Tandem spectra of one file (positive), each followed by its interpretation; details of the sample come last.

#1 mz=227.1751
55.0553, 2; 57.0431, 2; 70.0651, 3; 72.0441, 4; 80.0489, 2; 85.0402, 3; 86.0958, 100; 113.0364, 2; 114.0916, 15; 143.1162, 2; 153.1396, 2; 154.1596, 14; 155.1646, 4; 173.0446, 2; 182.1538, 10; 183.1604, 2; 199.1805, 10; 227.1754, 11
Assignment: Composition C12H23N2O2+; not identified further. Likely class: Carboxylic acids and derivatives. Confidence 1.00. tR 9.8 min.
Peak assignments: m/z 227.1754 C12H23N2O2+ precursor; m/z 199.1805 C11H23N2O+ (CO lost); m/z 182.1538 C11H20NO+ (CH3NO lost); m/z 154.1596 C10H20N+ (C2H3NO2 lost); m/z 114.0916 C6H12NO+; m/z 86.0958 C5H12N+; m/z 72.0441 C3H6NO+

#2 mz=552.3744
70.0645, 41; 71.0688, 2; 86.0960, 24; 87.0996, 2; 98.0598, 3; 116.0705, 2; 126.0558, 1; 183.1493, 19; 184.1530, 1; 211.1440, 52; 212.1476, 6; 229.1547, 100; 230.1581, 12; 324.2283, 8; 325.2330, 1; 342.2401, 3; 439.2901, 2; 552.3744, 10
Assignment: Ion C28H50N5O6+, likely [M+H]+ of C28H49N5O6; structure open. Likely class: Carboxylic acids and derivatives. Confidence 0.97. tR 10.0 min.
Peak assignments: m/z 552.3744 C28H50N5O6+ precursor; m/z 324.2283 C17H30N3O3+; m/z 229.1547 C11H21N2O3+; m/z 211.1440 C11H19N2O2+; m/z 183.1493 C10H19N2O+; m/z 86.0960 C5H12N+; m/z 70.0645 C4H8N+
Structure candidates for C28H49N5O6 [M+H]+, most likely first: CC(C)CC(N)C(=O)N1CCCC1C(=O)NC(CC(C)C)C(=O)N1CCCC1C(=O)NC(CC(C)C)C(=O)O (33%); CCC(C)C(N)C(=O)N1CCCC1C(=O)NC(C(=O)N1CCCC1C(=O)NC(C(=O)O)C(C)CC)C(C)CC (in silico) (10%); none of these (57%)

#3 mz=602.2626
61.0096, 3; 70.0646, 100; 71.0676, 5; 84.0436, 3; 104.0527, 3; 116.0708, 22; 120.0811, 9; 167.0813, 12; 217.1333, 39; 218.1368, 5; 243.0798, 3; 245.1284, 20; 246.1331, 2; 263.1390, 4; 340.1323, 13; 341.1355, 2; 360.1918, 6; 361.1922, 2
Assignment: Ion C29H40N5O7S+, likely [M+H]+ of C29H39N5O7S; structure open. Likely class: Polypeptides. Confidence 0.99. tR 10.0 min.
Peak assignments: m/z 340.1323 C15H22N3O4S+; m/z 245.1284 C14H17N2O2+; m/z 217.1333 C13H17N2O+; m/z 167.0813 C8H11N2O2+; m/z 120.0811 C8H10N+; m/z 116.0708 C5H10NO2+; m/z 70.0646 C4H8N+
Structure candidates for C29H39N5O7S [M+H]+, most likely first: CSCCC(NC(=O)C1CCC(=O)N1)C(=O)N1CCCC1C(=O)NC(Cc1ccccc1)C(=O)N1CCCC1C(=O)O (in silico) (21%); none of these (79%)

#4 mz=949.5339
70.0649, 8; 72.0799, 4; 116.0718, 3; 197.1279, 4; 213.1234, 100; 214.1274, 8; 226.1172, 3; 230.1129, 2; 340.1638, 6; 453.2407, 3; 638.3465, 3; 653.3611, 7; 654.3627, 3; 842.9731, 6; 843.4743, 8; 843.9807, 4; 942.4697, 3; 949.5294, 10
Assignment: Unknown. tR 9.9 min.

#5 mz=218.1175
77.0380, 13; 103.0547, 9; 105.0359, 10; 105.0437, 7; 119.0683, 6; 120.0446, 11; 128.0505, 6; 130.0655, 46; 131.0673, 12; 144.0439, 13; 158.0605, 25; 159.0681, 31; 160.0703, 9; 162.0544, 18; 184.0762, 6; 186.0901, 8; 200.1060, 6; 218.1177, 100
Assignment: Ion C13H16NO2+, likely [M+H]+ of C13H15NO2; structure open. Likely class: Quinolines and derivatives. Confidence 0.96. tR 10.1 min.
Peak assignments: m/z 218.1177 C13H16NO2+ precursor; m/z 184.0762 C12H10NO+ (CH6O lost); m/z 162.0544 C9H8NO2+ (C4H8 lost); m/z 159.0681 C10H9NO+•; m/z 158.0605 C10H8NO+ (C3H8O lost); m/z 144.0439 C9H6NO+ (C4H10O lost); m/z 130.0655 C9H8N+ (C4H8O2 lost); m/z 128.0505 C9H6N+ (C4H10O2 lost); m/z 120.0446 C7H6NO+ (C6H10O lost); m/z 103.0547 C8H7+; m/z 77.0380 C6H5+
Structure candidates for C13H15NO2 [M+H]+, most likely first: CC(C)Cc1cc(=O)c2ccccc2n1O (in silico) (6%); 2-butyl-1-hydroxyquinolin-4-one, CCCCc1cc(=O)c2ccccc2n1O (5%); 3-butyl-4-hydroxyquinolin-2(1H)-one, CCCCc1c(O)c2ccccc2[nH]c1=O (4%); none of these (85%)

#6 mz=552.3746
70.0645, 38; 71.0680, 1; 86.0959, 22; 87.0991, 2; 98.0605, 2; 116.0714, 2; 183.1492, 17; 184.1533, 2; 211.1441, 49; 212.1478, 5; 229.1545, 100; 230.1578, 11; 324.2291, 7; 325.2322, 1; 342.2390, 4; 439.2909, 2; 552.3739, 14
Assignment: Ion C28H50N5O6+, likely [M+H]+ of C28H49N5O6; structure open. Likely class: Carboxylic acids and derivatives. Confidence 0.97. tR 10.0 min.
Peak assignments: m/z 552.3739 C28H50N5O6+ precursor; m/z 324.2291 C17H30N3O3+; m/z 229.1545 C11H21N2O3+; m/z 211.1441 C11H19N2O2+; m/z 183.1492 C10H19N2O+; m/z 86.0959 C5H12N+; m/z 70.0645 C4H8N+
Structure candidates for C28H49N5O6 [M+H]+, most likely first: CC(C)CC(N)C(=O)N1CCCC1C(=O)NC(CC(C)C)C(=O)N1CCCC1C(=O)NC(CC(C)C)C(=O)O (33%); CCC(C)C(N)C(=O)N1CCCC1C(=O)NC(C(=O)N1CCCC1C(=O)NC(C(=O)O)C(C)CC)C(C)CC (in silico) (10%); none of these (57%)

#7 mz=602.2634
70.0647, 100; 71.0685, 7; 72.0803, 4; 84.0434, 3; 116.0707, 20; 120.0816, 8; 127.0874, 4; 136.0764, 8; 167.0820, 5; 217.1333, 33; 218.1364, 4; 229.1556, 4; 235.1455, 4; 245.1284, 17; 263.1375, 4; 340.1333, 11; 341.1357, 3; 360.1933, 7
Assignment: Ion C29H40N5O7S+, likely [M+H]+ of C29H39N5O7S; structure open. Likely class: Polypeptides. Confidence 0.96. tR 10.2 min.
Peak assignments: m/z 340.1333 C15H22N3O4S+; m/z 245.1284 C14H17N2O2+; m/z 217.1333 C13H17N2O+; m/z 167.0820 C8H11N2O2+; m/z 136.0764 C8H10NO+; m/z 120.0816 C8H10N+; m/z 116.0707 C5H10NO2+; m/z 70.0647 C4H8N+
Structure candidates for C29H39N5O7S [M+H]+, most likely first: CSCCC(NC(=O)C1CCC(=O)N1)C(=O)N1CCCC1C(=O)NC(Cc1ccccc1)C(=O)N1CCCC1C(=O)O (in silico) (21%); none of these (79%)

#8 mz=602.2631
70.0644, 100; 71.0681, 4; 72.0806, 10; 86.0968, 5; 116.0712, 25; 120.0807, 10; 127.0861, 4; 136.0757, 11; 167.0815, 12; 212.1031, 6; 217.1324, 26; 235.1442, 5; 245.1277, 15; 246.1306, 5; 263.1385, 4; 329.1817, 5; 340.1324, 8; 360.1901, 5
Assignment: Ion C29H40N5O7S+, likely [M+H]+ of C29H39N5O7S; structure open. Likely class: Polypeptides. Confidence 0.95. tR 10.2 min.
Peak assignments: m/z 360.1901 C11H30N5O6S+; m/z 340.1324 C15H22N3O4S+; m/z 329.1817 C14H25N4O5+; m/z 245.1277 C14H17N2O2+; m/z 235.1442 C13H19N2O2+; m/z 217.1324 C11H15N5+•; m/z 212.1031 C9H14N3O3+; m/z 167.0815 C8H11N2O2+; m/z 136.0757 C8H10NO+; m/z 120.0807 C8H10N+; m/z 116.0712 C5H10NO2+; m/z 86.0968 C5H12N+; m/z 72.0806 C4H10N+; m/z 70.0644 C4H8N+
Structure candidates for C29H39N5O7S [M+H]+, most likely first: CSCCC(NC(=O)C1CCC(=O)N1)C(=O)N1CCCC1C(=O)NC(Cc1ccccc1)C(=O)N1CCCC1C(=O)O (in silico) (21%); none of these (79%)

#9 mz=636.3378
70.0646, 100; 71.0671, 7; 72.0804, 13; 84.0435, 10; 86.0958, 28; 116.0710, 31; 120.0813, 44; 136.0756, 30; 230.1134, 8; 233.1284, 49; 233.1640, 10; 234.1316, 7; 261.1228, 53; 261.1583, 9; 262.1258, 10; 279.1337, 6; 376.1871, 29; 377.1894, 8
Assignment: Ion C34H46N5O7+, likely [M+H]+ of C34H45N5O7; structure open. Confidence 0.96. tR 10.1 min.
Peak assignments: m/z 376.1871 C19H26N3O5+; m/z 279.1337 C14H19N2O4+; m/z 261.1228 C14H17N2O3+; m/z 233.1640 C14H21N2O+; m/z 233.1284 C13H17N2O2+; m/z 230.1134 C9H16N3O4+; m/z 136.0756 C8H10NO+; m/z 120.0813 C8H10N+; m/z 116.0710 C5H10NO2+; m/z 86.0958 C5H12N+; m/z 72.0804 C4H10N+; m/z 70.0646 C4H8N+
Structure candidates for C34H45N5O7 [M+H]+, most likely first: CCC(C)C(NC(=O)C(N)Cc1ccccc1)C(=O)N1CCCC1C(=O)NC(Cc1ccc(O)cc1)C(=O)N1CCCC1C(=O)O (in silico) (7%); CC(C)CC(NC(=O)C(N)Cc1ccccc1)C(=O)N1CCCC1C(=O)NC(Cc1ccc(O)cc1)C(=O)N1CCCC1C(=O)O (in silico) (3%); none of these (90%)

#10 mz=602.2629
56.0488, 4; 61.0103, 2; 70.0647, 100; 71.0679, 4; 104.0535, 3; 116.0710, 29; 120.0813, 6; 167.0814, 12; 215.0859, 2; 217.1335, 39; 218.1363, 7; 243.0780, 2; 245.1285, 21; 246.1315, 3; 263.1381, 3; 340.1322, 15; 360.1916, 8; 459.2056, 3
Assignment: Ion C29H40N5O7S+, likely [M+H]+ of C29H39N5O7S; structure open. Likely class: Polypeptides. Confidence 0.99. tR 10.0 min.
Peak assignments: m/z 340.1322 C15H22N3O4S+; m/z 245.1285 C14H17N2O2+; m/z 217.1335 C13H17N2O+; m/z 167.0814 C8H11N2O2+; m/z 120.0813 C8H10N+; m/z 116.0710 C5H10NO2+; m/z 70.0647 C4H8N+
Structure candidates for C29H39N5O7S [M+H]+, most likely first: CSCCC(NC(=O)C1CCC(=O)N1)C(=O)N1CCCC1C(=O)NC(Cc1ccccc1)C(=O)N1CCCC1C(=O)O (in silico) (21%); none of these (79%)

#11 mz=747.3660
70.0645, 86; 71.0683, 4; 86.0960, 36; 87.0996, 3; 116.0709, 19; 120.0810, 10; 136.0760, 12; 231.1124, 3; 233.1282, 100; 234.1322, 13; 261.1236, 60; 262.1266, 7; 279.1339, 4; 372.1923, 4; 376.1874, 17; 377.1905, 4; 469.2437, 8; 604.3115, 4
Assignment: Ion C39H51N6O9+, likely [M+H]+ of C39H50N6O9; structure open. Likely class: Polypeptides. Confidence 0.96. tR 10.7 min.
Peak assignments: m/z 604.3115 C33H42N5O6+; m/z 376.1874 C19H26N3O5+; m/z 279.1339 C14H19N2O4+; m/z 261.1236 C14H17N2O3+; m/z 233.1282 C13H17N2O2+; m/z 136.0760 C8H10NO+; m/z 120.0810 C8H10N+; m/z 116.0709 C5H10NO2+; m/z 86.0960 C5H12N+; m/z 70.0645 C4H8N+
Structure candidates for C39H50N6O9 [M+H]+, most likely first: CC(C)CC(NC(=O)C(Cc1ccccc1)NC(=O)C1CCC(=O)N1)C(=O)N1CCCC1C(=O)NC(Cc1ccc(O)cc1)C(=O)N1CCCC1C(=O)O (in silico) (10%); none of these (90%)

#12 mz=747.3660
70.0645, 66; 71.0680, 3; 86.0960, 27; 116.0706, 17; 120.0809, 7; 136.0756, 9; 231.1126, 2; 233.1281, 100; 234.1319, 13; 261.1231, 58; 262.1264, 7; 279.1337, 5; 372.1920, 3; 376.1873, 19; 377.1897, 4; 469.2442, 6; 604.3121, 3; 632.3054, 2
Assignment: Ion C39H51N6O9+, likely [M+H]+ of C39H50N6O9; structure open. Confidence 0.96. tR 10.7 min.
Peak assignments: m/z 376.1873 C19H26N3O5+; m/z 279.1337 C14H19N2O4+; m/z 261.1231 C14H17N2O3+; m/z 233.1281 C13H17N2O2+; m/z 136.0756 C8H10NO+; m/z 120.0809 C8H10N+; m/z 116.0706 C5H10NO2+; m/z 86.0960 C5H12N+; m/z 70.0645 C4H8N+
Structure candidates for C39H50N6O9 [M+H]+, most likely first: CC(C)CC(NC(=O)C(Cc1ccccc1)NC(=O)C1CCC(=O)N1)C(=O)N1CCCC1C(=O)NC(Cc1ccc(O)cc1)C(=O)N1CCCC1C(=O)O (in silico) (10%); none of these (90%)

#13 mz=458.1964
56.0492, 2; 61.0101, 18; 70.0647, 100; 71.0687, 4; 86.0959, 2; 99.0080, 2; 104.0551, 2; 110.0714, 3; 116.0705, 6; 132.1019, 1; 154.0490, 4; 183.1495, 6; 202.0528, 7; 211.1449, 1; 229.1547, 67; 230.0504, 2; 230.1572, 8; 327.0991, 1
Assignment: Composition C20H32N3O7S+; not identified further. Confidence 0.99. tR 9.8 min.
Peak assignments: m/z 229.1547 C11H21N2O3+; m/z 183.1495 C10H19N2O+; m/z 154.0490 C7H8NO3+; m/z 116.0705 C5H10NO2+; m/z 70.0647 C4H8N+; m/z 61.0101 C2H5S+

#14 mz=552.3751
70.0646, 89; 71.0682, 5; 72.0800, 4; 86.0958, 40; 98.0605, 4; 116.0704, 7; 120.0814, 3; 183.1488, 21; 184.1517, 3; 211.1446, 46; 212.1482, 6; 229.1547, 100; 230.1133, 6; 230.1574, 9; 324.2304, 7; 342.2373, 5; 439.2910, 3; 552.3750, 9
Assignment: Ion C28H50N5O6+, likely [M+H]+ of C28H49N5O6; structure open. Likely class: Carboxylic acids and derivatives. Confidence 0.93. tR 9.9 min.
Peak assignments: m/z 552.3750 C28H50N5O6+ precursor; m/z 342.2373 C17H32N3O4+; m/z 230.1133 C9H16N3O4+; m/z 229.1547 C11H21N2O3+; m/z 211.1446 C11H19N2O2+; m/z 183.1488 C10H19N2O+; m/z 116.0704 C5H10NO2+; m/z 86.0958 C5H12N+; m/z 72.0800 C4H10N+; m/z 70.0646 C4H8N+
Structure candidates for C28H49N5O6 [M+H]+, most likely first: CC(C)CC(N)C(=O)N1CCCC1C(=O)NC(CC(C)C)C(=O)N1CCCC1C(=O)NC(CC(C)C)C(=O)O (23%); CCC(C)C(N)C(=O)N1CCCC1C(=O)NC(C(=O)N1CCCC1C(=O)NC(C(=O)O)C(C)CC)C(C)CC (in silico) (8%); none of these (69%)

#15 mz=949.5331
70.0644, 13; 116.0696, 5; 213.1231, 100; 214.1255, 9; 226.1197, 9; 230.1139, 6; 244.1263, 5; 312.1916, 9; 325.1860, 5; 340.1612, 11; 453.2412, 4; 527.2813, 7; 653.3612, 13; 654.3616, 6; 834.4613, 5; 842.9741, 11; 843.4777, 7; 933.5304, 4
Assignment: Unassigned. tR 9.9 min.

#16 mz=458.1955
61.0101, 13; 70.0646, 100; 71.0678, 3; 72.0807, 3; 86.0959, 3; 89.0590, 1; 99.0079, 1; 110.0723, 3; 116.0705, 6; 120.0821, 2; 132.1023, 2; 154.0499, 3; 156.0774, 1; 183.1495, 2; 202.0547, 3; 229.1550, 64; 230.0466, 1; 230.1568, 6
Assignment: Composition C20H32N3O7S+; not identified further. Confidence 0.99. tR 9.8 min.
Peak assignments: m/z 229.1550 C11H21N2O3+; m/z 116.0705 C5H10NO2+; m/z 70.0646 C4H8N+; m/z 61.0101 C2H5S+

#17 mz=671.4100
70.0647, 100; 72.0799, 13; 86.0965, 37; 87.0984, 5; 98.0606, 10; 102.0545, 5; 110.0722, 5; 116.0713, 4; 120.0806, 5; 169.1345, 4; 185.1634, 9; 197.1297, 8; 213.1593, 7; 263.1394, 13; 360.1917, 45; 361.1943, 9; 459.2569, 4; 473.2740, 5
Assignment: Ion C35H55N6O7+, likely [M+H]+ of C35H54N6O7; structure open. Likely class: Polypeptides. Confidence 0.90. tR 10.0 min.
Peak assignments: m/z 459.2569 C19H35N6O7+; m/z 360.1917 C19H26N3O4+; m/z 263.1394 C14H19N2O3+; m/z 213.1593 C11H21N2O2+; m/z 169.1345 C9H17N2O+; m/z 120.0806 C8H10N+; m/z 116.0713 C5H10NO2+; m/z 110.0722 C5H8N3+; m/z 102.0545 C4H8NO2+; m/z 98.0606 C5H8NO+; m/z 86.0965 C5H12N+; m/z 72.0799 C4H10N+; m/z 70.0647 C4H8N+

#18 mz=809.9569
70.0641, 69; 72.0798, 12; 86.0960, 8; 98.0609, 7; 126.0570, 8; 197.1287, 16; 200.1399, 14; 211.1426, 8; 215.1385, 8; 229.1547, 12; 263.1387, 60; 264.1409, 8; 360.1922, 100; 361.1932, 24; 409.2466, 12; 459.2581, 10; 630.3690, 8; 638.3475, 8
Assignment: Unknown. tR 10.7 min.

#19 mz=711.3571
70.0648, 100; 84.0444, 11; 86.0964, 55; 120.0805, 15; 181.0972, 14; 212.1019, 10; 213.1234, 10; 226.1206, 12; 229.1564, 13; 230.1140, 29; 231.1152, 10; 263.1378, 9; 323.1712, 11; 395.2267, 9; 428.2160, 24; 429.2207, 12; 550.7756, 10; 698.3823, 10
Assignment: Ion C39H45F2N8O3+; neutral C39H44F2N8O3, RDBE 21; structure open. tR 10.4 min.
Peak assignments: m/z 395.2267 C20H29F2N4O2+; m/z 323.1712 C13H21N7O3+•; m/z 230.1140 C10H12N7+; m/z 229.1564 C9H18FN6+; m/z 226.1206 C8H13FN7+; m/z 213.1234 C10H17N2O3+; m/z 181.0972 C9H13N2O2+; m/z 120.0805 C8H10N+; m/z 86.0964 C5H12N+; m/z 84.0444 C4H6NO+; m/z 70.0648 C4H8N+

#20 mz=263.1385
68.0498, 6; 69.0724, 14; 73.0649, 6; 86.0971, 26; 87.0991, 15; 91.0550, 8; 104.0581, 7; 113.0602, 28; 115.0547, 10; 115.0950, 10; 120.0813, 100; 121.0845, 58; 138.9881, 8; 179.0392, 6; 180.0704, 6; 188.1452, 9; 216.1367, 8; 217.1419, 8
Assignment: Composition C14H19N2O3+; not identified further. Likely class: Carboxylic acids and derivatives. Confidence 0.95. tR 10.1 min.
Peak assignments: m/z 120.0813 C8H10N+; m/z 115.0547 C9H7+; m/z 113.0602 C6H9O2+; m/z 91.0550 C7H7+; m/z 86.0971 C5H12N+; m/z 73.0649 C4H9O+; m/z 68.0498 C4H6N+

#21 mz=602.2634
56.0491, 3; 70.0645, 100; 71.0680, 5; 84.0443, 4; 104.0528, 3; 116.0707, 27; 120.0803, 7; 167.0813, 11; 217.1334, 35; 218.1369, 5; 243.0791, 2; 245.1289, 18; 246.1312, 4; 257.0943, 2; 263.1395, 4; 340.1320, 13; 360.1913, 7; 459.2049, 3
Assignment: Ion C29H40N5O7S+, likely [M+H]+ of C29H39N5O7S; structure open. Likely class: Polypeptides. Confidence 0.99. tR 10.0 min.
Peak assignments: m/z 340.1320 C15H22N3O4S+; m/z 245.1289 C14H17N2O2+; m/z 217.1334 C13H17N2O+; m/z 167.0813 C8H11N2O2+; m/z 120.0803 C8H10N+; m/z 116.0707 C5H10NO2+; m/z 84.0443 C4H6NO+; m/z 70.0645 C4H8N+
Structure candidates for C29H39N5O7S [M+H]+, most likely first: CSCCC(NC(=O)C1CCC(=O)N1)C(=O)N1CCCC1C(=O)NC(Cc1ccccc1)C(=O)N1CCCC1C(=O)O (in silico) (21%); none of these (79%)

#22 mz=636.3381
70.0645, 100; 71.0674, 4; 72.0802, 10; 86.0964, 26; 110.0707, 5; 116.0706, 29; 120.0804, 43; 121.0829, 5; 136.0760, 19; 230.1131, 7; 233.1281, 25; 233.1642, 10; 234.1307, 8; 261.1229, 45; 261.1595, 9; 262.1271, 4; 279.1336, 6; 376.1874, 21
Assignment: Ion C34H46N5O7+, likely [M+H]+ of C34H45N5O7; structure open. Confidence 0.96. tR 10.1 min.
Peak assignments: m/z 376.1874 C19H26N3O5+; m/z 279.1336 C14H19N2O4+; m/z 261.1595 C15H21N2O2+; m/z 261.1229 C14H17N2O3+; m/z 233.1642 C14H21N2O+; m/z 233.1281 C13H17N2O2+; m/z 230.1131 C9H16N3O4+; m/z 136.0760 C8H10NO+; m/z 120.0804 C8H10N+; m/z 116.0706 C5H10NO2+; m/z 110.0707 C5H8N3+; m/z 86.0964 C5H12N+; m/z 72.0802 C4H10N+; m/z 70.0645 C4H8N+
Structure candidates for C34H45N5O7 [M+H]+, most likely first: CCC(C)C(NC(=O)C(N)Cc1ccccc1)C(=O)N1CCCC1C(=O)NC(Cc1ccc(O)cc1)C(=O)N1CCCC1C(=O)O (in silico) (7%); CC(C)CC(NC(=O)C(N)Cc1ccccc1)C(=O)N1CCCC1C(=O)NC(Cc1ccc(O)cc1)C(=O)N1CCCC1C(=O)O (in silico) (3%); none of these (90%)

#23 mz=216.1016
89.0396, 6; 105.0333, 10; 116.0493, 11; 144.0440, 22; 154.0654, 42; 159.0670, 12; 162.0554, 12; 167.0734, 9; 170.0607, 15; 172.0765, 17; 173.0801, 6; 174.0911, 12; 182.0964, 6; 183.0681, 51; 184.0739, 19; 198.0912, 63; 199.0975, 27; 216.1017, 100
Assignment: Formula only (level 4): ion C13H14NO2+; adduct uncertain. tR 9.7 min.
Peak assignments: m/z 216.1017 C13H14NO2+ precursor; m/z 198.0912 C13H12NO+ (H2O lost); m/z 183.0681 C12H9NO+•; m/z 174.0911 C11H12NO+ (C2H2O lost); m/z 172.0765 C11H10NO+ (C2H4O lost); m/z 170.0607 C11H8NO+ (C2H6O lost); m/z 167.0734 C12H9N+•; m/z 162.0554 C9H8NO2+ (C4H6 lost); m/z 159.0670 C10H9NO+•; m/z 154.0654 C11H8N+ (C2H6O2 lost); m/z 144.0440 C9H6NO+ (C4H8O lost); m/z 116.0493 C8H6N+; m/z 105.0333 C7H5O+; m/z 89.0396 C7H5+

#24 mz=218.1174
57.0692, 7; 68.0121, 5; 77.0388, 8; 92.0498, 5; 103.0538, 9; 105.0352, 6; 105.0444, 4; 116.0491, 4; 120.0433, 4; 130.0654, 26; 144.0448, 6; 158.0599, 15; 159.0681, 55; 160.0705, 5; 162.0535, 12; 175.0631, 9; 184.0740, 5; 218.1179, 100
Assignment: Ion C13H16NO2+, likely [M+H]+ of C13H15NO2; structure open. Likely class: Quinolines and derivatives. Confidence 0.97. tR 10.1 min.
Peak assignments: m/z 218.1179 C13H16NO2+ precursor; m/z 175.0631 C10H9NO2+•; m/z 159.0681 C10H9NO+•; m/z 158.0599 C10H8NO+ (C3H8O lost); m/z 144.0448 C9H6NO+ (C4H10O lost); m/z 130.0654 C9H8N+ (C4H8O2 lost); m/z 116.0491 C8H6N+; m/z 103.0538 C8H7+; m/z 92.0498 C6H6N+; m/z 77.0388 C6H5+; m/z 57.0692 C4H9+
Structure candidates for C13H15NO2 [M+H]+, most likely first: CC(C)Cc1cc(=O)c2ccccc2n1O (in silico) (6%); 2-butyl-1-hydroxyquinolin-4-one, CCCCc1cc(=O)c2ccccc2n1O (5%); 3-butyl-4-hydroxyquinolin-2(1H)-one, CCCCc1c(O)c2ccccc2[nH]c1=O (4%); none of these (85%)

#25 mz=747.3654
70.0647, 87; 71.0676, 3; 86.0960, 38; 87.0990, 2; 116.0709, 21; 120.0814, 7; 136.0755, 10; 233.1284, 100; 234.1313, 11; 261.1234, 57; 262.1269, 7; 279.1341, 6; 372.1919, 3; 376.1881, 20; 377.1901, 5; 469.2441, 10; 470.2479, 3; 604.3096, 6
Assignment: Ion C39H51N6O9+, likely [M+H]+ of C39H50N6O9; structure open. Likely class: Polypeptides. Confidence 0.97. tR 10.6 min.
Peak assignments: m/z 261.1234 C14H17N2O3+; m/z 233.1284 C13H17N2O2+; m/z 136.0755 C8H10NO+; m/z 120.0814 C8H10N+; m/z 116.0709 C5H10NO2+; m/z 86.0960 C5H12N+; m/z 70.0647 C4H8N+
Structure candidates for C39H50N6O9 [M+H]+, most likely first: CC(C)CC(NC(=O)C(Cc1ccccc1)NC(=O)C1CCC(=O)N1)C(=O)N1CCCC1C(=O)NC(Cc1ccc(O)cc1)C(=O)N1CCCC1C(=O)O (in silico) (10%); none of these (90%)

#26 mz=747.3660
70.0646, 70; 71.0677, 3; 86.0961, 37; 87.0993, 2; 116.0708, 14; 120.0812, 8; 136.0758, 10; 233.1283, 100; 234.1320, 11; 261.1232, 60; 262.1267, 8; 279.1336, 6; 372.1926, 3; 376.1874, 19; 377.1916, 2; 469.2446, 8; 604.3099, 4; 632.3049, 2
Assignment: Ion C39H51N6O9+, likely [M+H]+ of C39H50N6O9; structure open. Likely class: Polypeptides. Confidence 0.96. tR 10.6 min.
Peak assignments: m/z 376.1874 C19H26N3O5+; m/z 279.1336 C14H19N2O4+; m/z 261.1232 C14H17N2O3+; m/z 233.1283 C13H17N2O2+; m/z 136.0758 C8H10NO+; m/z 120.0812 C8H10N+; m/z 116.0708 C5H10NO2+; m/z 86.0961 C5H12N+; m/z 70.0646 C4H8N+
Structure candidates for C39H50N6O9 [M+H]+, most likely first: CC(C)CC(NC(=O)C(Cc1ccccc1)NC(=O)C1CCC(=O)N1)C(=O)N1CCCC1C(=O)NC(Cc1ccc(O)cc1)C(=O)N1CCCC1C(=O)O (in silico) (10%); none of these (90%)

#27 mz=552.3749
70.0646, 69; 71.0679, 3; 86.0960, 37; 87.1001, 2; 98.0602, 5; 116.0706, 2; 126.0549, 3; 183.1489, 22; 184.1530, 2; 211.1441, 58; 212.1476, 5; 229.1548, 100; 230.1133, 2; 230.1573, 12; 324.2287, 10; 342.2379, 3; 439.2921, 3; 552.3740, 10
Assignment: Ion C28H50N5O6+, likely [M+H]+ of C28H49N5O6; structure open. Likely class: Carboxylic acids and derivatives. Confidence 0.93. tR 9.9 min.
Peak assignments: m/z 552.3740 C28H50N5O6+ precursor; m/z 324.2287 C17H30N3O3+; m/z 229.1548 C11H21N2O3+; m/z 211.1441 C11H19N2O2+; m/z 183.1489 C10H19N2O+; m/z 98.0602 C5H8NO+; m/z 86.0960 C5H12N+; m/z 70.0646 C4H8N+
Structure candidates for C28H49N5O6 [M+H]+, most likely first: CC(C)CC(N)C(=O)N1CCCC1C(=O)NC(CC(C)C)C(=O)N1CCCC1C(=O)NC(CC(C)C)C(=O)O (23%); CCC(C)C(N)C(=O)N1CCCC1C(=O)NC(C(=O)N1CCCC1C(=O)NC(C(=O)O)C(C)CC)C(C)CC (in silico) (8%); none of these (69%)

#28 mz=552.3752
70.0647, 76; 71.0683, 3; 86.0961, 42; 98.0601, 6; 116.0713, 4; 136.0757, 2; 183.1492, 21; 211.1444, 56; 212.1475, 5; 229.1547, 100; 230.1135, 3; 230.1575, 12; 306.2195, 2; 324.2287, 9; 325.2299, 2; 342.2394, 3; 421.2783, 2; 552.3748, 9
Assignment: Ion C28H50N5O6+, likely [M+H]+ of C28H49N5O6; structure open. Likely class: Carboxylic acids and derivatives. Confidence 0.93. tR 9.9 min.
Peak assignments: m/z 552.3748 C28H50N5O6+ precursor; m/z 324.2287 C17H30N3O3+; m/z 229.1547 C11H21N2O3+; m/z 211.1444 C11H19N2O2+; m/z 183.1492 C10H19N2O+; m/z 98.0601 C5H8NO+; m/z 86.0961 C5H12N+; m/z 70.0647 C4H8N+
Structure candidates for C28H49N5O6 [M+H]+, most likely first: CC(C)CC(N)C(=O)N1CCCC1C(=O)NC(CC(C)C)C(=O)N1CCCC1C(=O)NC(CC(C)C)C(=O)O (23%); CCC(C)C(N)C(=O)N1CCCC1C(=O)NC(C(=O)N1CCCC1C(=O)NC(C(=O)O)C(C)CC)C(C)CC (in silico) (8%); none of these (69%)

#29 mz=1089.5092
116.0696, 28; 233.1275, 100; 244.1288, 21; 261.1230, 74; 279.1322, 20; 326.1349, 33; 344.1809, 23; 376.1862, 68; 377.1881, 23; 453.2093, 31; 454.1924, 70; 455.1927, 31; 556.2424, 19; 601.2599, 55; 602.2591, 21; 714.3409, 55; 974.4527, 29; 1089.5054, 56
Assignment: Not annotated. tR 10.6 min.

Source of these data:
Species: Pseudomonas aeruginosa
Instrument: timsTOF Pro
Medium: LB medium
Material: bacterial cell pellet
Extract: methanol
Method: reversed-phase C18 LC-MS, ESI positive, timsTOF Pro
Strain: isolate ESP088
Time: grown to OD600 about 2
Dataset: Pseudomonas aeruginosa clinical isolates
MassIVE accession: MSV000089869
